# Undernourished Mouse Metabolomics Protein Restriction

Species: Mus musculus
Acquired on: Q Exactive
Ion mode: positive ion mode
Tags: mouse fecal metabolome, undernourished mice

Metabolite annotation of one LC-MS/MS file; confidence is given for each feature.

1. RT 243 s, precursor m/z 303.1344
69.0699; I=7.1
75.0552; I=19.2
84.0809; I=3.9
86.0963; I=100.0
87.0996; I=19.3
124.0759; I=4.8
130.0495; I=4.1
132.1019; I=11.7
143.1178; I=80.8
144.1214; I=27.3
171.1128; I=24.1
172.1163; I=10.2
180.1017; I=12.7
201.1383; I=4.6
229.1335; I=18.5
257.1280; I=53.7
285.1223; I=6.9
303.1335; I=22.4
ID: Likely formula C16H18N2O4 ([M+H]+, ion C16H19N2O4+). (p = 0.78)

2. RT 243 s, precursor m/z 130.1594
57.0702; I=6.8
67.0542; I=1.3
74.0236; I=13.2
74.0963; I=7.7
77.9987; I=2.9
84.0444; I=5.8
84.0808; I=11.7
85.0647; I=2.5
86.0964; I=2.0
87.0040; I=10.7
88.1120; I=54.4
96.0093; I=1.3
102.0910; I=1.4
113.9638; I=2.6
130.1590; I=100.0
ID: Ion formula C8H20N+; adduct and structure open. (p = 1.00)

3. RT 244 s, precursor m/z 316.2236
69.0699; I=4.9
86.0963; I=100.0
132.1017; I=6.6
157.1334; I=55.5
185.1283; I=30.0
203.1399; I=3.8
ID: Likely formula C15H29N3O4 ([M+H]+, ion C15H30N3O4+). (p = 0.99).
Possible structures for C15H29N3O4 [M+H]+ (probability): 0.08 Ala-Ile-Ile, CCC(C)C(NC(=O)C(NC(=O)C(C)N)C(C)CC)C(=O)O | 0.06 Ala-Ile-Leu, CCC(C)C(NC(=O)C(C)N)C(=O)NC(CC(C)C)C(=O)O | 0.05 Ala-Leu-Ile, CCC(C)C(NC(=O)C(CC(C)C)NC(=O)C(C)N)C(=O)O | 0.03 Ala-Leu-Leu, CC(C)CC(NC(=O)C(CC(C)C)NC(=O)C(C)N)C(=O)O | 0.78 other
